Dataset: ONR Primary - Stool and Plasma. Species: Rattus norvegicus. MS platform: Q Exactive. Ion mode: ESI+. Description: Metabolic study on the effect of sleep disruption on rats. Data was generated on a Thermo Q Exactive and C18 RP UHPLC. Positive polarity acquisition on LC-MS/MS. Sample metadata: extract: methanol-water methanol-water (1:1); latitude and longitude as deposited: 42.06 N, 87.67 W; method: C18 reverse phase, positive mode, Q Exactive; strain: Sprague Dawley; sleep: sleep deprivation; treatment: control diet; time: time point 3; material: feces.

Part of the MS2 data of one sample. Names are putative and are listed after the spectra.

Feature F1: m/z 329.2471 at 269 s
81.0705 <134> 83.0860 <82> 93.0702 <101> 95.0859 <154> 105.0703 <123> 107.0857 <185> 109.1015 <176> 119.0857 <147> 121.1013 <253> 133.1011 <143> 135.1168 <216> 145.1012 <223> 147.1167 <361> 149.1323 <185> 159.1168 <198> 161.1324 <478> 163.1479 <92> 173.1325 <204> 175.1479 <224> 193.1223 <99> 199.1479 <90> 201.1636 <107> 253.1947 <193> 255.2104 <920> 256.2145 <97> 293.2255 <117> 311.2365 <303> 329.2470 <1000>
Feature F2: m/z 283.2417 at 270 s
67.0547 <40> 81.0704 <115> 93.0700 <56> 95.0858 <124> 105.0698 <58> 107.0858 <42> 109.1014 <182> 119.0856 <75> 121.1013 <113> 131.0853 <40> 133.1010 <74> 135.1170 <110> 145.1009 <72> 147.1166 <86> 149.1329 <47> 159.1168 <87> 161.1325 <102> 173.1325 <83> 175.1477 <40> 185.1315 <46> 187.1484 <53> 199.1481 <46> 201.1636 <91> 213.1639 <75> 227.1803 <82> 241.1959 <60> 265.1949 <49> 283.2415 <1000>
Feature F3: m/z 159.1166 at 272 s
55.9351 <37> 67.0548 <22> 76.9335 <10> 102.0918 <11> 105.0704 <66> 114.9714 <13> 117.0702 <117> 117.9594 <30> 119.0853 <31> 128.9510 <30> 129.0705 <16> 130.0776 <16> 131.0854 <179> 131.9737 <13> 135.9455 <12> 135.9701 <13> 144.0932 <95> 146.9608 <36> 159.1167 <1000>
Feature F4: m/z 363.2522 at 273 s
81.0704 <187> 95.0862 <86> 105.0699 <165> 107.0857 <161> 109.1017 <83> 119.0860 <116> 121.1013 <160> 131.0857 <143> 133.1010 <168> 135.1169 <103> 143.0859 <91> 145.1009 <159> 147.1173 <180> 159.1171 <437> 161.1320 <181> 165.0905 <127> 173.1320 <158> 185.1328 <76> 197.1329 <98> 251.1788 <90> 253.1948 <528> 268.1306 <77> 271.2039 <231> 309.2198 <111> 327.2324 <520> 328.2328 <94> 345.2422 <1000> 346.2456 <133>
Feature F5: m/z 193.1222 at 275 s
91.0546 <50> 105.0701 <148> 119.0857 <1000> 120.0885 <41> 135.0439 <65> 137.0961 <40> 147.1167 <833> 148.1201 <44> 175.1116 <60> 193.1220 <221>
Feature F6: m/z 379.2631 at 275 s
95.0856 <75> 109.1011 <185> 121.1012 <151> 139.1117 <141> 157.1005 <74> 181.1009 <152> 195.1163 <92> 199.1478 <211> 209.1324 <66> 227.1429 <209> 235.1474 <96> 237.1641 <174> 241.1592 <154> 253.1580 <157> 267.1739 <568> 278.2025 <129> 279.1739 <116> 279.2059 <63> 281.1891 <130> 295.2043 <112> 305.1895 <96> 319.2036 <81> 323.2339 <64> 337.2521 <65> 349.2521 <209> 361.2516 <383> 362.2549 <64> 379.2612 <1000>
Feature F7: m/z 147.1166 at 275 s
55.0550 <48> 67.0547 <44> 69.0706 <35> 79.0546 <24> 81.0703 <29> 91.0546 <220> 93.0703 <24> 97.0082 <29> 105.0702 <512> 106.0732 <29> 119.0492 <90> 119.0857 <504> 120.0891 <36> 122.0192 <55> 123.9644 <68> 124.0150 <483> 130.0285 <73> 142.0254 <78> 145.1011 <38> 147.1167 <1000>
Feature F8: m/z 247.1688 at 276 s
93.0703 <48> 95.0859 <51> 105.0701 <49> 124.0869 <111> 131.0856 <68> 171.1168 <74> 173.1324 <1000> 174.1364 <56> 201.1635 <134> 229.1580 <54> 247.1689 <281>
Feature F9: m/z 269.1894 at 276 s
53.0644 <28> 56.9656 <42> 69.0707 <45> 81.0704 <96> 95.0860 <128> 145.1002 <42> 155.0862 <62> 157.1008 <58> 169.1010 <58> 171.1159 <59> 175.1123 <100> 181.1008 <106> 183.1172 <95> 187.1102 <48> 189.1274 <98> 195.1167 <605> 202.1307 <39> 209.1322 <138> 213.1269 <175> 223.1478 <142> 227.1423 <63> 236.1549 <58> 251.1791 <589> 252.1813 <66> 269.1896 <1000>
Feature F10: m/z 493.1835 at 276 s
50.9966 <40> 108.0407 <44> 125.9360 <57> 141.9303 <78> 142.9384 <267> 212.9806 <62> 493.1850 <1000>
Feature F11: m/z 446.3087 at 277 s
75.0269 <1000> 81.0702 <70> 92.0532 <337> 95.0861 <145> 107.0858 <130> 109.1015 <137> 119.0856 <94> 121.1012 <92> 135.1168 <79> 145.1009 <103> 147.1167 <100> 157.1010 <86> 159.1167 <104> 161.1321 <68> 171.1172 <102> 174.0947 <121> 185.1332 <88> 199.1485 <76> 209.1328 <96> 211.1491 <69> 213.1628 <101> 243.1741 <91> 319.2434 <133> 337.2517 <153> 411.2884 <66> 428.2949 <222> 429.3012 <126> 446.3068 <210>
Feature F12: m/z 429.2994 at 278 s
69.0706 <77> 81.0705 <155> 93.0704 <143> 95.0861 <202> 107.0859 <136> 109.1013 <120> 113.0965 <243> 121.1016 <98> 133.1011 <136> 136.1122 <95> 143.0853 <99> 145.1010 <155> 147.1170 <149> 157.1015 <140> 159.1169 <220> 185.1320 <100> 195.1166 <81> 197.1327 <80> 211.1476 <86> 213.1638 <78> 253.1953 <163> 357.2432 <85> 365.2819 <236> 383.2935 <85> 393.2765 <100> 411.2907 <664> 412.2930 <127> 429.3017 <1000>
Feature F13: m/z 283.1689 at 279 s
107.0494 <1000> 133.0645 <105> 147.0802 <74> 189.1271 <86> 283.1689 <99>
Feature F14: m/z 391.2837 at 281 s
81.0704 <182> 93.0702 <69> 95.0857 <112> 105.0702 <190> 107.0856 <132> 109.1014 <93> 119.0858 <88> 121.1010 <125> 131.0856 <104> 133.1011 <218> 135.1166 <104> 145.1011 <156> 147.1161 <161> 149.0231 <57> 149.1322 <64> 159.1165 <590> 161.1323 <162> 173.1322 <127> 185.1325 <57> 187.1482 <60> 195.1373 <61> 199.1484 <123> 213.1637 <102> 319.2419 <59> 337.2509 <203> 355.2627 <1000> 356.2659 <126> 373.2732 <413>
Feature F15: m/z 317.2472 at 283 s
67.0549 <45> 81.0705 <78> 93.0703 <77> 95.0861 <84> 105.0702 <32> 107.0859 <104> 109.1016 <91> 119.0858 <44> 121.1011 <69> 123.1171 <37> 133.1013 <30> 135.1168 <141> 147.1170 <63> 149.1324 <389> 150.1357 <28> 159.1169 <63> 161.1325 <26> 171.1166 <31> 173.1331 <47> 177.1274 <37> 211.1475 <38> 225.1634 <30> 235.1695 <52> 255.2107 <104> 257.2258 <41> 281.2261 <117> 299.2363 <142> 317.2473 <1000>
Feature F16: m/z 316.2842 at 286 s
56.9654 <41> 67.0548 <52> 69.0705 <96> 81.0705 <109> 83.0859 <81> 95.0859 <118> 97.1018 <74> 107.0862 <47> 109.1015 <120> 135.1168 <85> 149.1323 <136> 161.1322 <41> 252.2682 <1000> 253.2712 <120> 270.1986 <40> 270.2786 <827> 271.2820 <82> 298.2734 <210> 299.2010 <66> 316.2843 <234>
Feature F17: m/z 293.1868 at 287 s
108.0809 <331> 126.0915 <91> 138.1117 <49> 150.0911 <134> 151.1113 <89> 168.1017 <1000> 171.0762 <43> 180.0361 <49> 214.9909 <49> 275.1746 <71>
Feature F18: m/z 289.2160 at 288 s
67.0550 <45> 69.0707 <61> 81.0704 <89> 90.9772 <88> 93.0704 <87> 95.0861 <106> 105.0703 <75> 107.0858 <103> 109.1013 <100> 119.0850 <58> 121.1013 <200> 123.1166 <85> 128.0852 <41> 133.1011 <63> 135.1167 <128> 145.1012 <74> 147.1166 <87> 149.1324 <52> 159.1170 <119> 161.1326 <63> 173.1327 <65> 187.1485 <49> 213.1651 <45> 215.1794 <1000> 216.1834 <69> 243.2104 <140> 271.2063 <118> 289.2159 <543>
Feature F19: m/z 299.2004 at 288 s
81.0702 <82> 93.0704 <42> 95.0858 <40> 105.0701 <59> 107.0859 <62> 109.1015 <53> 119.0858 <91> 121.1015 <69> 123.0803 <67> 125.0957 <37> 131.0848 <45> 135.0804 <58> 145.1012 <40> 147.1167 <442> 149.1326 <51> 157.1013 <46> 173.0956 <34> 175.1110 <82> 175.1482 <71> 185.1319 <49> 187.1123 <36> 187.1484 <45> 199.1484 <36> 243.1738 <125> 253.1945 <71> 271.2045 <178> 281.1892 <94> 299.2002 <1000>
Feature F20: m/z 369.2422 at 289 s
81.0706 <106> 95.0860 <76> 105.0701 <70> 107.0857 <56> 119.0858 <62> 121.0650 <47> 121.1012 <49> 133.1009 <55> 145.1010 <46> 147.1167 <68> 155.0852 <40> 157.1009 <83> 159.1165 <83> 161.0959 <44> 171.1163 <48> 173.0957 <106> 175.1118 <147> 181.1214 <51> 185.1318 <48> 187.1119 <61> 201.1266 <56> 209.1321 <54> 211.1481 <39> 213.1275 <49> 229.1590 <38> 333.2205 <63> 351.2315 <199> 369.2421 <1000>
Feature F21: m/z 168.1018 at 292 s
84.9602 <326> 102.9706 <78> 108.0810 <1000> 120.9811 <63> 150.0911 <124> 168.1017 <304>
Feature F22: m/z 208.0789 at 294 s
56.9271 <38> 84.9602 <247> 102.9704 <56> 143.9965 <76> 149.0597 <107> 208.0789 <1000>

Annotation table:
F1 (329.2471): Ion formula C22H33O2+; adduct and structure open. Class: Steroids and steroid derivatives.
Fragment ions: 81.0705: C6H9+; 83.0860: C6H11+; 93.0702: C7H9+; 95.0859: C7H11+; 105.0703: C8H9+; 107.0857: C8H11+; 109.1015: C8H13+; 119.0857: C9H11+; 121.1013: C9H13+; 133.1011: C10H13+ (loss of C12H20O2); 135.1168: C10H15+ (loss of C12H18O2); 145.1012: C11H13+ (loss of C11H20O2); 147.1167: C11H15+ (loss of C11H18O2); 149.1323: C11H17+ (loss of C11H16O2); 159.1168: C12H15+ (loss of C10H18O2); 161.1324: C12H17+ (loss of C10H16O2); 163.1479: C12H19+ (loss of C10H14O2); 173.1325: C13H17+ (loss of C9H16O2); 175.1479: C13H19+ (loss of C9H14O2); 193.1223: C12H17O2+ (loss of C10H16); 199.1479: C15H19+ (loss of C7H14O2); 201.1636: C15H21+ (loss of C7H12O2); 253.1947: C19H25+ (loss of C3H8O2); 255.2104: C19H27+ (loss of C3H6O2); 311.2365: C22H31O+ (loss of H2O); 329.2470: C22H33O2+ precursor
F2 (283.2417): Ion formula C21H31+; adduct and structure open.
Fragment ions: 67.0547: C5H7+; 81.0704: C6H9+; 93.0700: C7H9+ (loss of C14H22); 95.0858: C7H11+ (loss of C14H20); 105.0698: C8H9+ (loss of C13H22); 107.0858: C8H11+ (loss of C13H20); 109.1014: C8H13+ (loss of C13H18); 119.0856: C9H11+ (loss of C12H20); 121.1013: C9H13+ (loss of C12H18); 131.0853: C10H11+ (loss of C11H20); 133.1010: C10H13+ (loss of C11H18); 135.1170: C10H15+ (loss of C11H16); 145.1009: C11H13+ (loss of C10H18); 147.1166: C11H15+ (loss of C10H16); 149.1329: C11H17+ (loss of C10H14); 159.1168: C12H15+ (loss of C9H16); 161.1325: C12H17+ (loss of C9H14); 173.1325: C13H17+ (loss of C8H14); 175.1477: C13H19+ (loss of C8H12); 187.1484: C14H19+ (loss of C7H12); 199.1481: C15H19+ (loss of C6H12); 201.1636: C15H21+ (loss of C6H10); 213.1639: C16H21+ (loss of C5H10); 227.1803: C17H23+ (loss of C4H8); 241.1959: C18H25+ (loss of C3H6); 283.2415: C21H31+ precursor
Ranked candidates for C21H34O2 [M+H-2H2O]+: C=CC1CCC2C3C(O)CC4CC(O)CCC4(C)C3CCC12C: 0.06; C=CC1CCC2C3CCC4CC(O)CCC4(C)C3CC(O)C12C: 0.06; not listed: 0.88
F3 (159.1166): Ion formula C12H15+; adduct and structure open.
Fragment ions: 67.0548: C5H7+ (loss of C7H8); 105.0704: C8H9+ (loss of C4H6); 117.0702: C9H9+ (loss of C3H6); 119.0853: C9H11+ (loss of C3H4); 129.0705: C10H9+ (loss of C2H6); 131.0854: C10H11+ (loss of C2H4); 144.0932: C11H12+•; 159.1167: C12H15+ precursor
Ranked candidates for C12H16O [M+H-H2O]+: 4,6-dimethyl-1,2,3,4-tetrahydronaphthalen-1-ol, Cc1ccc2c(c1)C(C)CCC2O: 0.09; 1,6-dimethyl-3,4-dihydro-2H-naphthalen-1-ol, Cc1ccc2c(c1)CCCC2(C)O: 0.09; 4,5-dimethyl-1,2,3,4-tetrahydronaphthalen-1-ol, Cc1cccc2c1C(C)CCC2O: 0.05; 2,2,5-trimethyl-1,3-dihydroinden-1-ol, Cc1ccc2c(c1)CC(C)(C)C2O: 0.03; not listed: 0.74
F4 (363.2522): Ion C22H35O4+, likely [M+H]+ of C22H34O4; structure open. Class: Steroids and steroid derivatives. (p = 0.81).
Fragment ions: 81.0704: C6H9+; 95.0862: C7H11+; 105.0699: C8H9+; 107.0857: C8H11+; 109.1017: C8H13+; 119.0860: C9H11+; 121.1013: C9H13+; 131.0857: C10H11+; 133.1010: C10H13+; 135.1169: C10H15+; 143.0859: C11H11+; 145.1009: C11H13+; 147.1173: C11H15+; 159.1171: C12H15+; 161.1320: C12H17+; 165.0905: C10H13O2+ (loss of C12H22O2); 173.1320: C13H17+ (loss of C9H18O4); 185.1328: C14H17+ (loss of C8H18O4); 197.1329: C15H17+ (loss of C7H18O4); 251.1788: C19H23+ (loss of C3H12O4); 253.1948: C19H25+ (loss of C3H10O4); 327.2324: C22H31O2+ (loss of 2 H2O); 345.2422: C22H33O3+ (loss of H2O)
Ranked candidates: Dinorhyocholic acid, CC(C(=O)O)C1CCC2C3C(O)C(O)C4CC(O)CCC4(C)C3CCC12C as [M+H-H2O]+: 0.12; CC1C(=O)OC2CC3C4CCC5CC(O)C(O)CC5(C)C4CCC3(C)C21 as [M+H]+: 0.09; CC(C(=O)O)C1CCC2C3CCC4CC(O)CCC4(C)C3C(=O)CC12C as [M+H]+: 0.08; Dinoravicholic acid, CC(C(=O)O)C1C(O)CC2C3C(O)CC4CC(O)CCC4(C)C3CCC21C as [M+H-H2O]+: 0.07; not listed: 0.64
F5 (193.1222): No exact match. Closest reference: Methyl jasmonate, CCC=CCC1C(=O)CCC1CC(=O)OC ([M+H-H2O]+ 207.1380), shifted by -14.0157 (-CH2). Ion formula C12H17O2+. The link is tentative.
Fragment ions: 91.0546: C7H7+ (loss of C5H10O2); 105.0701: C8H9+ (loss of C4H8O2); 119.0857: C9H11+ (loss of C3H6O2); 147.1167: C11H15+ (loss of CH2O2); 175.1116: C12H15O+ (loss of H2O); 193.1220: C12H17O2+ precursor
F6 (379.2631): Formula only (level 4): ion C26H35O2+; adduct uncertain.
Fragment ions: 95.0856: C7H11+; 109.1011: C8H13+; 121.1012: C9H13+; 139.1117: C9H15O+; 157.1005: C12H13+; 181.1009: C14H13+ (loss of C12H22O2); 195.1163: C15H15+ (loss of C11H20O2); 199.1478: C15H19+ (loss of C11H16O2); 209.1324: C16H17+ (loss of C10H18O2); 227.1429: C16H19O+ (loss of C10H16O); 235.1474: C18H19+ (loss of C8H16O2); 237.1641: C18H21+ (loss of C8H14O2); 241.1592: C17H21O+ (loss of C9H14O); 253.1580: C18H21O+ (loss of C8H14O); 267.1739: C19H23O+ (loss of C7H12O); 278.2025: C21H26+•; 279.1739: C20H23O+ (loss of C6H12O); 305.1895: C22H25O+ (loss of C4H10O); 337.2521: C24H33O+ (loss of C2H2O); 349.2521: C25H33O+ (loss of CH2O); 361.2516: C26H33O+ (loss of H2O); 379.2612: C26H35O2+ precursor
F7 (147.1166): Ion formula C11H15+; adduct and structure open.
Fragment ions: 55.0550: C4H7+ (loss of C7H8); 67.0547: C5H7+ (loss of C6H8); 69.0706: C5H9+ (loss of C6H6); 79.0546: C6H7+ (loss of C5H8); 81.0703: C6H9+ (loss of C5H6); 91.0546: C7H7+ (loss of C4H8); 93.0703: C7H9+ (loss of C4H6); 105.0702: C8H9+ (loss of C3H6); 119.0857: C9H11+ (loss of C2H4); 147.1167: C11H15+ precursor
F8 (247.1688): Ion formula C16H23O2+; adduct and structure open. (p = 1.00).
Fragment ions: 93.0703: C7H9+ (loss of C9H14O2); 95.0859: C7H11+ (loss of C9H12O2); 105.0701: C8H9+ (loss of C8H14O2); 131.0856: C10H11+ (loss of C6H12O2); 171.1168: C13H15+ (loss of C3H8O2); 173.1324: C13H17+ (loss of C3H6O2); 201.1635: C15H21+ (loss of CH2O2); 229.1580: C16H21O+ (loss of H2O); 247.1689: C16H23O2+ precursor
F9 (269.1894): Ion formula C19H25O+; adduct and structure open. (p = 1.00).
Fragment ions: 69.0707: C5H9+; 81.0704: C6H9+ (loss of C13H16O); 95.0860: C7H11+ (loss of C12H14O); 155.0862: C12H11+ (loss of C7H14O); 157.1008: C12H13+ (loss of C7H12O); 169.1010: C13H13+ (loss of C6H12O); 175.1123: C12H15O+ (loss of C7H10); 181.1008: C14H13+ (loss of C5H12O); 183.1172: C14H15+ (loss of C5H10O); 189.1274: C13H17O+ (loss of C6H8); 195.1167: C15H15+ (loss of C4H10O); 209.1322: C16H17+ (loss of C3H8O); 213.1269: C15H17O+ (loss of C4H8); 223.1478: C17H19+ (loss of C2H6O); 227.1423: C16H19O+ (loss of C3H6); 251.1791: C19H23+ (loss of H2O); 269.1896: C19H25O+ precursor
F10 (493.1835): Unknown.
F11 (446.3087): Best ion formula, uncertain: C27H44NO2S+. (p = 0.72).
Fragment ions: 75.0269: C3H7S+; 81.0702: C6H9+; 92.0532: C3H10NS+; 95.0861: C7H11+; 107.0858: C8H11+; 109.1015: C8H13+; 119.0856: C9H11+; 121.1012: C9H13+; 135.1168: C10H15+; 145.1009: C11H13+; 147.1167: C11H15+; 157.1010: C12H13+; 159.1167: C12H15+; 161.1321: C12H17+; 171.1172: C13H15+; 174.0947: C8H16NOS+; 185.1332: C14H17+; 199.1485: C15H19+; 209.1328: C16H17+; 211.1491: C16H19+; 243.1741: C17H23O+; 319.2434: C24H31+ (loss of C3H13NO2S); 337.2517: C24H33O+ (loss of C3H11NOS); 446.3068: C27H44NO2S+ precursor
Ranked candidates: CSCCNC(=O)CCC(C)C1CCC2C3C(O)C(O)C4CC(O)CCC4(C)C3CCC12C as [M+H-2H2O]+: 0.17; CSCCNC(=O)CCC(C)C1CCC2C3C(O)CC4CC(=O)CCC4(C)C3CCC12C as [M+H-H2O]+ (in silico): 0.06; not listed: 0.77
F12 (429.2994): Ion formula C27H41O4+; adduct and structure open.
Fragment ions: 69.0706: C5H9+; 81.0705: C6H9+; 93.0704: C7H9+; 95.0861: C7H11+; 107.0859: C8H11+; 109.1013: C8H13+; 113.0965: C7H13O+; 121.1016: C9H13+; 133.1011: C10H13+; 143.0853: C11H11+; 145.1010: C11H13+; 147.1170: C11H15+; 157.1015: C12H13+; 159.1169: C12H15+; 185.1320: C14H17+; 195.1166: C15H15+; 197.1327: C15H17+; 211.1476: C16H19+; 213.1638: C16H21+; 253.1953: C19H25+ (loss of C8H16O4); 357.2432: C23H33O3+ (loss of C4H8O); 383.2935: C26H39O2+ (loss of CH2O2); 411.2907: C27H39O3+ (loss of H2O); 429.3017: C27H41O4+ precursor
F13 (283.1689): Ion formula C19H23O2+; adduct and structure open.
Fragment ions: 107.0494: C7H7O+ (loss of C12H16O); 133.0645: C9H9O+ (loss of C10H14O); 147.0802: C10H11O+ (loss of C9H12O); 189.1271: C13H17O+ (loss of C6H6O); 283.1689: C19H23O2+ precursor
Ranked candidates for C19H24O3 [M+H-H2O]+: Centrolobol, Oc1ccc(CCCCC(O)CCc2ccc(O)cc2)cc1: 0.10; not listed: 0.90
F14 (391.2837): Ion C24H39O4+, likely [M+H]+ of C24H38O4; structure open. Class: Steroids and steroid derivatives. (p = 0.81).
Fragment ions: 81.0704: C6H9+; 93.0702: C7H9+; 95.0857: C7H11+; 105.0702: C8H9+; 107.0856: C8H11+; 109.1014: C8H13+; 119.0858: C9H11+; 121.1010: C9H13+; 131.0856: C10H11+; 133.1011: C10H13+; 135.1166: C10H15+; 145.1011: C11H13+; 147.1161: C11H15+; 149.0231: C8H5O3+; 149.1322: C11H17+; 159.1165: C12H15+; 161.1323: C12H17+; 173.1322: C13H17+; 185.1325: C14H17+; 187.1482: C14H19+; 195.1373: C12H19O2+ (loss of C12H20O2); 199.1484: C15H19+ (loss of C9H20O4); 213.1637: C16H21+ (loss of C8H18O4); 319.2419: C24H31+ (loss of H8O4); 355.2627: C24H35O2+ (loss of 2 H2O); 373.2732: C24H37O3+ (loss of H2O)
Ranked candidates for C24H38O4 [M+H]+: CC(CCC(=O)O)C1CCC2C3CC(=O)C4CC(O)CCC4(C)C3CCC12C: 0.09; 3beta,7beta-Dihydroxychol-5-en-24-oic Acid, CC(CCC(=O)O)C1CCC2C3C(O)C=C4CC(O)CCC4(C)C3CCC12C: 0.05; not listed: 0.86
F15 (317.2472): Ion formula C21H33O2+; adduct and structure open.
Fragment ions: 67.0549: C5H7+; 81.0705: C6H9+; 93.0703: C7H9+; 95.0861: C7H11+; 105.0702: C8H9+; 107.0859: C8H11+; 109.1016: C8H13+; 119.0858: C9H11+ (loss of C12H22O2); 121.1011: C9H13+ (loss of C12H20O2); 123.1171: C9H15+ (loss of C12H18O2); 133.1013: C10H13+ (loss of C11H20O2); 135.1168: C10H15+ (loss of C11H18O2); 147.1170: C11H15+ (loss of C10H18O2); 149.1324: C11H17+ (loss of C10H16O2); 159.1169: C12H15+ (loss of C9H18O2); 161.1325: C12H17+ (loss of C9H16O2); 171.1166: C13H15+ (loss of C8H18O2); 173.1331: C13H17+ (loss of C8H16O2); 177.1274: C12H17O+ (loss of C9H16O); 235.1695: C15H23O2+ (loss of C6H10); 255.2107: C19H27+ (loss of C2H6O2); 257.2258: C19H29+ (loss of C2H4O2); 281.2261: C21H29+ (loss of 2 H2O); 299.2363: C21H31O+ (loss of H2O); 317.2473: C21H33O2+ precursor
Ranked candidates for C21H32O2 [M+H]+: CC(=O)C1=CCC2C3CCC4CC(O)CCC4(C)C3CCC12C: 0.23; CC(=O)C1CC(=O)C2C3CCC4CCCCC4(C)C3CCC12C: 0.03; not listed: 0.74
F16 (316.2842): Ion C18H38NO3+, likely [M+H]+ of C18H37NO3; structure open. (p = 0.98).
Fragment ions: 67.0548: C5H7+; 69.0705: C5H9+; 81.0705: C6H9+; 83.0859: C6H11+; 95.0859: C7H11+; 97.1018: C7H13+; 107.0862: C8H11+; 109.1015: C8H13+; 135.1168: C10H15+ (loss of C8H23NO3); 149.1323: C11H17+ (loss of C7H21NO3); 161.1322: C12H17+ (loss of C6H21NO3); 252.2682: C17H34N+ (loss of CH2O2 + H2O); 270.2786: C17H36NO+ (loss of CH2O2); 298.2734: C18H36NO2+ (loss of H2O); 316.2843: C18H38NO3+ precursor
Ranked candidates for C18H37NO3 [M+H]+: 2-amino-3-hydroxyoctadecanoic acid, CCCCCCCCCCCCCCCC(O)C(N)C(=O)O: 0.30; 2-amino-18-hydroxyoctadecanoic acid, NC(CCCCCCCCCCCCCCCCO)C(=O)O: 0.11; 2-amino-12-hydroxyoctadecanoic acid, CCCCCCC(O)CCCCCCCCCC(N)C(=O)O: 0.06; not listed: 0.53
F17 (293.1868): Ion formula C16H25N2O3+; adduct and structure open.
Fragment ions: 108.0809: C7H10N+ (loss of C9H15NO3); 126.0915: C7H12NO+ (loss of C9H13NO2); 150.0911: C9H12NO+ (loss of C7H13NO2); 151.1113: C10H15O+ (loss of C6H10N2O2); 168.1017: C9H14NO2+ (loss of C7H11NO); 171.0762: C7H11N2O3+ (loss of C9H14)
F18 (289.2160): Ion formula C19H29O2+; adduct and structure open.
Fragment ions: 67.0550: C5H7+; 69.0707: C5H9+; 81.0704: C6H9+; 93.0704: C7H9+ (loss of C12H20O2); 95.0861: C7H11+ (loss of C12H18O2); 105.0703: C8H9+ (loss of C11H20O2); 107.0858: C8H11+ (loss of C11H18O2); 109.1013: C8H13+ (loss of C11H16O2); 119.0850: C9H11+ (loss of C10H18O2); 121.1013: C9H13+ (loss of C10H16O2); 123.1166: C9H15+ (loss of C10H14O2); 133.1011: C10H13+ (loss of C9H16O2); 135.1167: C10H15+ (loss of C9H14O2); 145.1012: C11H13+ (loss of C8H16O2); 147.1166: C11H15+ (loss of C8H14O2); 149.1324: C11H17+ (loss of C8H12O2); 159.1170: C12H15+ (loss of C7H14O2); 161.1326: C12H17+ (loss of C7H12O2); 173.1327: C13H17+ (loss of C6H12O2); 187.1485: C14H19+ (loss of C5H10O2); 215.1794: C16H23+ (loss of C3H6O2); 243.2104: C18H27+ (loss of CH2O2); 271.2063: C19H27O+ (loss of H2O); 289.2159: C19H29O2+ precursor
F19 (299.2004): Ion formula C20H27O2+; adduct and structure open. (p = 1.00).
Fragment ions: 81.0702: C6H9+; 93.0704: C7H9+; 95.0858: C7H11+; 105.0701: C8H9+ (loss of C12H18O2); 107.0859: C8H11+ (loss of C12H16O2); 109.1015: C8H13+ (loss of C12H14O2); 119.0858: C9H11+ (loss of C11H16O2); 121.1015: C9H13+ (loss of C11H14O2); 123.0803: C8H11O+ (loss of C12H16O); 125.0957: C8H13O+ (loss of C12H14O); 131.0848: C10H11+ (loss of C10H16O2); 135.0804: C9H11O+ (loss of C11H16O); 145.1012: C11H13+ (loss of C9H14O2); 147.1167: C11H15+ (loss of C9H12O2); 149.1326: C11H17+ (loss of C9H10O2); 157.1013: C12H13+ (loss of C8H14O2); 173.0956: C12H13O+ (loss of C8H14O); 175.1110: C12H15O+ (loss of C8H12O); 175.1482: C13H19+ (loss of C7H8O2); 185.1319: C14H17+ (loss of C6H10O2); 187.1123: C13H15O+ (loss of C7H12O); 187.1484: C14H19+ (loss of C6H8O2); 199.1484: C15H19+ (loss of C5H8O2); 243.1738: C17H23O+ (loss of C3H4O); 253.1945: C19H25+ (loss of CH2O2); 281.1892: C20H25O+ (loss of H2O); 299.2002: C20H27O2+ precursor
F20 (369.2422): Ion formula C24H33O3+; adduct and structure open.
Fragment ions: 81.0706: C6H9+; 95.0860: C7H11+; 105.0701: C8H9+; 107.0857: C8H11+; 119.0858: C9H11+; 121.0650: C8H9O+; 121.1012: C9H13+; 133.1009: C10H13+; 145.1010: C11H13+; 147.1167: C11H15+; 155.0852: C12H11+; 157.1009: C12H13+; 159.1165: C12H15+; 161.0959: C11H13O+; 171.1163: C13H15+ (loss of C11H18O3); 173.0957: C12H13O+ (loss of C12H20O2); 175.1118: C12H15O+ (loss of C12H18O2); 185.1318: C14H17+ (loss of C10H16O3); 187.1119: C13H15O+ (loss of C11H18O2); 201.1266: C14H17O+ (loss of C10H16O2); 209.1321: C16H17+ (loss of C8H16O3); 211.1481: C16H19+ (loss of C8H14O3); 213.1275: C15H17O+ (loss of C9H16O2); 229.1590: C16H21O+ (loss of C8H12O2); 333.2205: C24H29O+ (loss of 2 H2O); 351.2315: C24H31O2+ (loss of H2O); 369.2421: C24H33O3+ precursor
F21 (168.1018): Ion C9H14NO2+, likely [M+H]+ of C9H13NO2; structure open. (p = 0.99).
Fragment ions: 108.0810: C7H10N+ (loss of C2H4O2); 150.0911: C9H12NO+ (loss of H2O); 168.1017: C9H14NO2+ precursor
F22 (208.0789): Unassigned.
